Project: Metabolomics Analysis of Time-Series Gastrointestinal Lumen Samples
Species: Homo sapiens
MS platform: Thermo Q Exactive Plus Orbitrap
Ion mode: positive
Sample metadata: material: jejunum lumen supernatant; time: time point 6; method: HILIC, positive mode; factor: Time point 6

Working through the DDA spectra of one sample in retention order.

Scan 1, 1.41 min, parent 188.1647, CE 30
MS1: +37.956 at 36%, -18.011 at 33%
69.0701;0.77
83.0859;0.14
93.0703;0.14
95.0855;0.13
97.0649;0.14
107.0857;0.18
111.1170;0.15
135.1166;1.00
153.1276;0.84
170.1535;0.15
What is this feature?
Ion formula C10H22NO2+; adduct and structure open.
Assigned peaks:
- 170.1535 = C10H20NO+ (H2O lost)
- 153.1276 = C10H17O+ (H2O + NH3 lost)
- 135.1166 = C10H15+ (2 H2O + NH3 lost)
- 111.1170 = C8H15+ (C2H7NO2 lost)
- 107.0857 = C8H11+ (C2H11NO2 lost)
- 97.0649 = C6H9O+ (C4H13NO lost)
- 95.0855 = C7H11+ (C3H11NO2 lost)
- 93.0703 = C7H9+ (C3H13NO2 lost)
- 83.0859 = C6H11+
- 69.0701 = C5H9+

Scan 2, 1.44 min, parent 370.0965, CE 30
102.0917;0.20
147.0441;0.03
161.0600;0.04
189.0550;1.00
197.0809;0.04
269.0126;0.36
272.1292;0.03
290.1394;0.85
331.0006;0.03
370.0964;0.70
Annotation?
The ion is best explained as C16H20NO7S+.
Assigned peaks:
- 370.0964 = C16H20NO7S+ (precursor)
- 290.1394 = C16H20NO4+ (SO3 lost)
- 269.0126 = C11H9O6S+
- 189.0550 = C11H9O3+
- 161.0600 = C10H9O2+
- 102.0917 = C5H12NO+

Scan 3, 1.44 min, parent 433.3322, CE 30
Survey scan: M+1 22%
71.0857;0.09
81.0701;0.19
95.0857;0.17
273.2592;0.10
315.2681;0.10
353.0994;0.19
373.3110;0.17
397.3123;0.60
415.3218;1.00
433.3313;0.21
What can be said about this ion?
Ion formula C27H45O4+; adduct and structure open. Likely class: Steroids and steroid derivatives.
Assigned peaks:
- 433.3313 = C27H45O4+ (precursor)
- 415.3218 = C27H43O3+ (H2O lost)
- 397.3123 = C27H41O2+ (2 H2O lost)
- 373.3110 = C25H41O2+ (C2H4O2 lost)
- 273.2592 = C20H33+
- 95.0857 = C7H11+
- 81.0701 = C6H9+
- 71.0857 = C5H11+

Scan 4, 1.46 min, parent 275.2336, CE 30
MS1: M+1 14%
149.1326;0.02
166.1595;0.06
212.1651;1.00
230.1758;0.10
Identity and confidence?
C14H31N2O3+; most likely C14H27NO3 as [M+NH4]+. No structure assigned.
Possible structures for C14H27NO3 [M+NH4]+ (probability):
- 12-(dimethylamino)-12-oxododecanoic acid, CN(C)C(=O)CCCCCCCCCCC(=O)O (0.25)
- 12-(ethylamino)-12-oxododecanoic acid, CCNC(=O)CCCCCCCCCCC(=O)O (0.21)
- N-Lauroylglycine, CCCCCCCCCCCC(=O)NCC(=O)O (0.03)
- something else (0.51)
Assigned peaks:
- 230.1758 = C12H24NO3+ (C2H7N lost)
- 212.1651 = C12H22NO2+ (C2H9NO lost)
- 166.1595 = C11H20N+

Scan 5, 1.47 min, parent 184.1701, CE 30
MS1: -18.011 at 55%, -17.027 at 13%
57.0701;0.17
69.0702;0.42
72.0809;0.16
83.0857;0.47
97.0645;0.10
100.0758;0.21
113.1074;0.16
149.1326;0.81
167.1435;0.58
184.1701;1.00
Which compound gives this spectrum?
Ion formula C11H22NO+; adduct and structure open.
Possible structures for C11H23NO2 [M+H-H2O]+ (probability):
- 3-hydroxyundecanamide, CCCCCCCCC(O)CC(N)=O (0.28)
- 5-hydroxyundecanamide, CCCCCCC(O)CCCC(N)=O (0.04)
- something else (0.68)
Assigned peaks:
- 184.1701 = C11H22NO+ (precursor)
- 167.1435 = C11H19O+ (NH3 lost)
- 149.1326 = C11H17+ (H2O + NH3 lost)
- 100.0758 = C5H10NO+ (C6H12 lost)
- 97.0645 = C6H9O+ (C5H13N lost)
- 83.0857 = C6H11+
- 72.0809 = C4H10N+
- 69.0702 = C5H9+
- 57.0701 = C4H9+

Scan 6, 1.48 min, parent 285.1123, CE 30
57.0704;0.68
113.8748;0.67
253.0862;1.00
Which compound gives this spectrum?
Ion formula C17H17O4+; adduct and structure open. Possibly formed in the source.
Assigned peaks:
- 253.0862 = C16H13O3+ (CH4O lost)
- 57.0704 = C4H9+

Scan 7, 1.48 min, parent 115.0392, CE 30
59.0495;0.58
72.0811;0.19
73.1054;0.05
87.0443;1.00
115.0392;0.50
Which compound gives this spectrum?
Ion formula C5H7O3+; adduct and structure open.
Possible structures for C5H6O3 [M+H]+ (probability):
- CC1=C(O)C(=O)CO1 (0.14)
- something else (0.86)
Assigned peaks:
- 115.0392 = C5H7O3+ (precursor)
- 87.0443 = C4H7O2+ (CO lost)
- 59.0495 = C3H7O+ (C2O2 lost)

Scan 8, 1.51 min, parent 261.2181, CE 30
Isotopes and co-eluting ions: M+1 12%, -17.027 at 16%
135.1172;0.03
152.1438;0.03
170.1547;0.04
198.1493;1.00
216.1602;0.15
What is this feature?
C13H29N2O3+; most likely C13H25NO3 as [M+NH4]+. No structure assigned.
Possible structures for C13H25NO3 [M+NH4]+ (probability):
- CN(C)C(=O)CCCCCCCCCC(=O)O (in silico) (0.17)
- 11-(ethylamino)-11-oxoundecanoic acid, CCNC(=O)CCCCCCCCCC(=O)O (0.05)
- something else (0.78)
Assigned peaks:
- 216.1602 = C11H22NO3+ (C2H7N lost)
- 198.1493 = C11H20NO2+ (C2H9NO lost)

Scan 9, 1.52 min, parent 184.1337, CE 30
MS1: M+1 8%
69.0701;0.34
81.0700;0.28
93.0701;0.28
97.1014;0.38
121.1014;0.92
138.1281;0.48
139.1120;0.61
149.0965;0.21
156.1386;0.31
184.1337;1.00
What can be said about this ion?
Ion formula C10H18NO2+; adduct and structure open.
Assigned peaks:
- 184.1337 = C10H18NO2+ (precursor)
- 156.1386 = C9H18NO+ (CO lost)
- 149.0965 = C10H13O+ (H2O + NH3 lost)
- 139.1120 = C9H15O+ (CH3NO lost)
- 138.1281 = C9H16N+ (CH2O2 lost)
- 121.1014 = C9H13+ (CH5NO2 lost)
- 97.1014 = C7H13+ (C3H5NO2 lost)
- 93.0701 = C7H9+ (C3H9NO2 lost)
- 81.0700 = C6H9+
- 69.0701 = C5H9+

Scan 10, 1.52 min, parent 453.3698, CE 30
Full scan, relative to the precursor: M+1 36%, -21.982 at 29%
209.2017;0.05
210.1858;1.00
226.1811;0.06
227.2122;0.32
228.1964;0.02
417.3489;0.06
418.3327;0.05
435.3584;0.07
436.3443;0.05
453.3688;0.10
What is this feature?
Tentative composition C26H49N2O4+.
Assigned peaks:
- 453.3688 = C26H49N2O4+ (precursor)
- 436.3443 = C26H46NO4+ (NH3 lost)
- 435.3584 = C26H47N2O3+ (H2O lost)
- 418.3327 = C26H44NO3+ (H2O + NH3 lost)
- 417.3489 = C26H45N2O2+ (2 H2O lost)
- 227.2122 = C13H27N2O+
- 226.1811 = C13H24NO2+
- 210.1858 = C13H24NO+
- 209.2017 = C13H25N2+

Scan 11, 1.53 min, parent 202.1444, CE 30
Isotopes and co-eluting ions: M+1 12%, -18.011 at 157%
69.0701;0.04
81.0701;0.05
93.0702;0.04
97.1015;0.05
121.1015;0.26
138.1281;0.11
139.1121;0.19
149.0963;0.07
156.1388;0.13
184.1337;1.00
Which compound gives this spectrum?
Ion formula C10H20NO3+; adduct and structure open.
Assigned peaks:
- 184.1337 = C10H18NO2+ (H2O lost)
- 156.1388 = C9H18NO+ (CH2O2 lost)
- 149.0963 = C10H13O+ (2 H2O + NH3 lost)
- 139.1121 = C9H15O+ (CH5NO2 lost)
- 138.1281 = C9H16N+ (CH2O2 + H2O lost)
- 121.1015 = C9H13+ (CH7NO3 lost)
- 97.1015 = C7H13+
- 81.0701 = C6H9+

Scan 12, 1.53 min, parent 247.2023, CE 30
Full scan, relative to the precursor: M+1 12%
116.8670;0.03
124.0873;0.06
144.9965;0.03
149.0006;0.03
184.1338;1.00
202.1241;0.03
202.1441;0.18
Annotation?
Ion formula C12H27N2O3+; adduct and structure open.
Assigned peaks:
- 202.1441 = C10H20NO3+ (C2H7N lost)
- 184.1338 = C10H18NO2+ (C2H9NO lost)

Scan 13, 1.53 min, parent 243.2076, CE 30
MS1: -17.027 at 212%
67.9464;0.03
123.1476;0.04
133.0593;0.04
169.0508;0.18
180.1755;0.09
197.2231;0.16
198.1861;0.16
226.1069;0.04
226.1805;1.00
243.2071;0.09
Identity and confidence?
Ion formula C13H27N2O2+; adduct and structure open.
Possible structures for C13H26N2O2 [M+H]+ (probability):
- CCC=CCCCNC(CCCCN)C(=O)O (0.11)
- something else (0.89)
Assigned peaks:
- 243.2071 = C13H27N2O2+ (precursor)
- 226.1805 = C13H24NO2+ (NH3 lost)
- 198.1861 = C12H24NO+ (CH3NO lost)
- 180.1755 = C12H22N+ (CH5NO2 lost)

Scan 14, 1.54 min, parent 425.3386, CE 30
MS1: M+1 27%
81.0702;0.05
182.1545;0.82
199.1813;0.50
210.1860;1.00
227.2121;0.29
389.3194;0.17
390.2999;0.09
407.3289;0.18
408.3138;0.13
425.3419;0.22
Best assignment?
Ion formula C24H45N2O4+; adduct and structure open.
Assigned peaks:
- 425.3419 = C24H45N2O4+ (precursor)
- 407.3289 = C24H43N2O3+ (H2O lost)
- 227.2121 = C13H27N2O+
- 210.1860 = C13H24NO+
- 199.1813 = C11H23N2O+
- 182.1545 = C11H20NO+
- 81.0702 = C6H9+

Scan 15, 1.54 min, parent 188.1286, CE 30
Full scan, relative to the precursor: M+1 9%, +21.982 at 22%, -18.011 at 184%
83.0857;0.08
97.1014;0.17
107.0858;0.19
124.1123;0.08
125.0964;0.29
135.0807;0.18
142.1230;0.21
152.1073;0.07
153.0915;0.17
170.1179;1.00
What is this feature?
C9H18NO3+; most likely C9H17NO3 as [M+H]+. No structure assigned.
Possible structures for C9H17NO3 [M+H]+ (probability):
- 9-amino-9-oxononanoic acid, NC(=O)CCCCCCCC(=O)O (0.33)
- 8-amino-7-oxononanoic acid, CC(N)C(=O)CCCCCC(=O)O (0.07)
- 8-amino-2-methyl-8-oxooctanoic acid, CC(CCCCCC(N)=O)C(=O)O (0.05)
- something else (0.55)
Assigned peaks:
- 170.1179 = C9H16NO2+ (H2O lost)
- 153.0915 = C9H13O2+ (H2O + NH3 lost)
- 152.1073 = C9H14NO+ (2 H2O lost)
- 142.1230 = C8H16NO+ (CH2O2 lost)
- 135.0807 = C9H11O+ (2 H2O + NH3 lost)
- 125.0964 = C8H13O+ (CH5NO2 lost)
- 124.1123 = C8H14N+ (CH2O2 + H2O lost)
- 107.0858 = C8H11+ (CH7NO3 lost)
- 97.1014 = C7H13+ (C2H5NO3 lost)
- 83.0857 = C6H11+

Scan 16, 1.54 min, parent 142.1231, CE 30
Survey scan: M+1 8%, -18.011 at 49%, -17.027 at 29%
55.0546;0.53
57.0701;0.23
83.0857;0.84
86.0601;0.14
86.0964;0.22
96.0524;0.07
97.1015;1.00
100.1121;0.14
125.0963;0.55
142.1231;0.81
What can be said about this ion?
Ion formula C8H16NO+; adduct and structure open.
Assigned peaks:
- 142.1231 = C8H16NO+ (precursor)
- 125.0963 = C8H13O+ (NH3 lost)
- 100.1121 = C6H14N+ (C2H2O lost)
- 97.1015 = C7H13+ (CH3NO lost)
- 86.0964 = C5H12N+ (C3H4O lost)
- 86.0601 = C4H8NO+ (C4H8 lost)
- 83.0857 = C6H11+ (C2H5NO lost)
- 57.0701 = C4H9+ (C4H7NO lost)
- 55.0546 = C4H7+ (C4H9NO lost)

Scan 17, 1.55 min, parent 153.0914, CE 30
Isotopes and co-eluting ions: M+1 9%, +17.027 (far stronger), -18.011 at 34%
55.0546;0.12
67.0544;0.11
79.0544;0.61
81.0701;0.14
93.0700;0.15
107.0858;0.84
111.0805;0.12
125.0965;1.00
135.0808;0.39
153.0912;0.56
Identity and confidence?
Ion formula C9H13O2+; adduct and structure open. Possibly formed in the source. Co-elutes with 15, which gives this ion as a fragment: possibly formed in the source.
Assigned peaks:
- 153.0912 = C9H13O2+ (precursor)
- 135.0808 = C9H11O+ (H2O lost)
- 125.0965 = C8H13O+ (CO lost)
- 111.0805 = C7H11O+ (C2H2O lost)
- 107.0858 = C8H11+ (CH2O2 lost)
- 93.0700 = C7H9+ (C2H4O2 lost)
- 81.0701 = C6H9+ (C3H4O2 lost)
- 79.0544 = C6H7+ (C3H6O2 lost)
- 67.0544 = C5H7+ (C4H6O2 lost)
- 55.0546 = C4H7+ (C5H6O2 lost)

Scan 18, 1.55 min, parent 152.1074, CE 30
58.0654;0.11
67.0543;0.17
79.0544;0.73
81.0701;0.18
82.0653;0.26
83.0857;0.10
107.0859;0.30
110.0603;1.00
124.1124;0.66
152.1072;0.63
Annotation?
Ion formula C9H14NO+; adduct and structure open.
Assigned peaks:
- 152.1072 = C9H14NO+ (precursor)
- 124.1124 = C8H14N+ (CO lost)
- 110.0603 = C6H8NO+ (C3H6 lost)
- 107.0859 = C8H11+ (CH3NO lost)
- 83.0857 = C6H11+ (C3H3NO lost)
- 82.0653 = C5H8N+ (C4H6O lost)
- 81.0701 = C6H9+ (C3H5NO lost)
- 79.0544 = C6H7+ (C3H7NO lost)
- 67.0543 = C5H7+ (C4H7NO lost)
- 58.0654 = C3H8N+ (C6H6O lost)

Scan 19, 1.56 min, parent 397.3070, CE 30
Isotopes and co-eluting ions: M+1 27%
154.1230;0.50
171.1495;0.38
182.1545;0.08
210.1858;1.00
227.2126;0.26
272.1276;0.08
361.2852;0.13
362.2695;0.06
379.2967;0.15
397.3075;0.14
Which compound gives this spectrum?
Ion formula C22H41N2O4+; adduct and structure open.
Assigned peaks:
- 397.3075 = C22H41N2O4+ (precursor)
- 379.2967 = C22H39N2O3+ (H2O lost)
- 362.2695 = C22H36NO3+ (H2O + NH3 lost)
- 361.2852 = C22H37N2O2+ (2 H2O lost)
- 227.2126 = C13H27N2O+
- 210.1858 = C13H24NO+
- 182.1545 = C11H20NO+
- 171.1495 = C9H19N2O+
- 154.1230 = C9H16NO+

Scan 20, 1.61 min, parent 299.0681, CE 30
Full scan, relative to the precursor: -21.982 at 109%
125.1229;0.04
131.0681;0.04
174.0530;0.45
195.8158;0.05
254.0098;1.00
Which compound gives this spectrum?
Unassigned.

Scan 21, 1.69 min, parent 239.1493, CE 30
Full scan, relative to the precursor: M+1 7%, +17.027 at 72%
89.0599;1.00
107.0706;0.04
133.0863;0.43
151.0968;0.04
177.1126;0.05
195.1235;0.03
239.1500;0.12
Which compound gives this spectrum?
Ion formula C10H23O6+; adduct and structure open.
Assigned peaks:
- 239.1500 = C10H23O6+ (precursor)
- 177.1126 = C8H17O4+ (C2H6O2 lost)
- 133.0863 = C6H13O3+
- 89.0599 = C4H9O2+

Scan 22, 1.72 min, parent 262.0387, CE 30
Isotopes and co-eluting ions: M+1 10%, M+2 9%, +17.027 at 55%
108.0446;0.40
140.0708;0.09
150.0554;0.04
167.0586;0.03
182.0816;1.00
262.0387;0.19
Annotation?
C9H12NO6S+; most likely C9H11NO6S as [M+H]+. No structure assigned.
Possible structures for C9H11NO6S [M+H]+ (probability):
- (4-acetamido-2-methoxyphenyl) hydrogen sulfate, COc1cc(NC(C)=O)ccc1OS(=O)(=O)O (0.44)
- COc1ccc(NC(C)=O)cc1OS(=O)(=O)O (in silico) (0.08)
- something else (0.48)
Assigned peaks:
- 262.0387 = C9H12NO6S+ (precursor)
- 182.0816 = C9H12NO3+ (SO3 lost)
- 150.0554 = C8H8NO2+
- 140.0708 = C7H10NO2+
- 108.0446 = C6H6NO+

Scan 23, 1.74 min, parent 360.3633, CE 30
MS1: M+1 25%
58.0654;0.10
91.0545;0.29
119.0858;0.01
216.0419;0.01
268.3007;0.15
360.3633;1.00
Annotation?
[M]+ of C25H46N: Cetalkonium, CCCCCCCCCCCCCCCC[N+](C)(C)Cc1ccccc1, or an isomer much like it.
Possible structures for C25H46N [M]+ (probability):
- Cetalkonium, CCCCCCCCCCCCCCCC[N+](C)(C)Cc1ccccc1 (0.97)
- something else (0.03)
Assigned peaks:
- 360.3633 = C25H46N+ (precursor)
- 268.3007 = C18H38N+ (C7H8 lost)
- 119.0858 = C9H11+
- 91.0545 = C7H7+
- 58.0654 = C3H8N+

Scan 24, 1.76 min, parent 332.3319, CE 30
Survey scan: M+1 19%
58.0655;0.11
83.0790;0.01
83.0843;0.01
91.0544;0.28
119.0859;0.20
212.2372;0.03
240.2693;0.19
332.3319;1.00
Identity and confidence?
Tentative composition C23H42N+.
Assigned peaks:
- 332.3319 = C23H42N+ (precursor)
- 240.2693 = C16H34N+ (C7H8 lost)
- 212.2372 = C14H30N+
- 119.0859 = C9H11+
- 91.0544 = C7H7+
- 58.0655 = C3H8N+

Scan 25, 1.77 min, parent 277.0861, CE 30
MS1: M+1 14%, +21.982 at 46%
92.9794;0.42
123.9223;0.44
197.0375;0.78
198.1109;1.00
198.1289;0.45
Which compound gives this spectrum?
Unassigned.

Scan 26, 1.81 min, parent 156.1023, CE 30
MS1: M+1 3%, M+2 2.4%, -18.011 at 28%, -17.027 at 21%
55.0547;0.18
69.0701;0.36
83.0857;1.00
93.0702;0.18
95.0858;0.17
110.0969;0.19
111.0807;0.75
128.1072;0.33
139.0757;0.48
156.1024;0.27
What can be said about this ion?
Ion formula C8H14NO2+; adduct and structure open.
Assigned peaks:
- 156.1024 = C8H14NO2+ (precursor)
- 139.0757 = C8H11O2+ (NH3 lost)
- 128.1072 = C7H14NO+ (CO lost)
- 111.0807 = C7H11O+ (CH3NO lost)
- 110.0969 = C7H12N+ (CH2O2 lost)
- 95.0858 = C7H11+ (CH3NO2 lost)
- 93.0702 = C7H9+ (CH5NO2 lost)
- 83.0857 = C6H11+ (C2H3NO2 lost)
- 69.0701 = C5H9+ (C3H5NO2 lost)
- 55.0547 = C4H7+

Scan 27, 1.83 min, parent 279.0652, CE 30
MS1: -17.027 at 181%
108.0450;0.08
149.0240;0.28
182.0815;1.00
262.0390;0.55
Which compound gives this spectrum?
C9H15N2O6S+; most likely C9H11NO6S as [M+NH4]+. No structure assigned. Likely class: Organic sulfuric acids and derivatives.
Possible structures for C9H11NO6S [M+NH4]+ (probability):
- (4-acetamido-2-methoxyphenyl) hydrogen sulfate, COc1cc(NC(C)=O)ccc1OS(=O)(=O)O (0.21)
- COc1ccc(NC(C)=O)cc1OS(=O)(=O)O (in silico) (0.09)
- 2-methoxyacetaminophen sulfate, COc1cc(OS(=O)(=O)O)ccc1NC(C)=O (0.04)
- something else (0.66)
Assigned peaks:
- 262.0390 = C9H12NO6S+ (NH3 lost)
- 182.0815 = C9H12NO3+ (H3NO3S lost)
- 149.0240 = C8H5O3+
- 108.0450 = C6H6NO+

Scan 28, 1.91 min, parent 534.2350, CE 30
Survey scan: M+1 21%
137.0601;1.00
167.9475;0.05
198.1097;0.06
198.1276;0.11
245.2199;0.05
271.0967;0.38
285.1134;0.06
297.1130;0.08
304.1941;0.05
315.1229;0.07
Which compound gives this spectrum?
C27H36NO10+; most likely C27H32O10 as [M+NH4]+. No structure assigned.
Possible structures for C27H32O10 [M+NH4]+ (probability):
- COc1cc(C(O)C(CO)Oc2ccc(C(O)C(CO)c3ccc(O)c(OC)c3)cc2OC)ccc1O (0.44)
- COc1cc(C(O)C(CO)Oc2ccc(C(O)C(CO)Oc3ccccc3OC)cc2OC)ccc1O (0.06)
- something else (0.50)
Assigned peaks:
- 315.1229 = C18H19O5+
- 297.1130 = C18H17O4+
- 285.1134 = C17H17O4+
- 271.0967 = C16H15O4+
- 198.1276 = C14H16N+
- 137.0601 = C8H9O2+

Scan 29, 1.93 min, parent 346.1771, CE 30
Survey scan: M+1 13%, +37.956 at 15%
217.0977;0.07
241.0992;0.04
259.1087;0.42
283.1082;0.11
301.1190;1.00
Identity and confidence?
Tentative composition C18H24N3O4+.
Assigned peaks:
- 301.1190 = C16H17N2O4+ (C2H7N lost)
- 283.1082 = C16H15N2O3+ (C2H9NO lost)
- 259.1087 = C14H15N2O3+ (C4H9NO lost)
- 217.0977 = C12H13N2O2+

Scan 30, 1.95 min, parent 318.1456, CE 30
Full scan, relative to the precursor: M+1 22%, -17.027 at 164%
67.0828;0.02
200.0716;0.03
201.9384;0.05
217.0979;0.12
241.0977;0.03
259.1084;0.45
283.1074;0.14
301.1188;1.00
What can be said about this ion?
Ion formula C16H20N3O4+; adduct and structure open.
Assigned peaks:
- 301.1188 = C16H17N2O4+ (NH3 lost)
- 259.1084 = C14H15N2O3+ (C2H5NO lost)
- 217.0979 = C12H13N2O2+
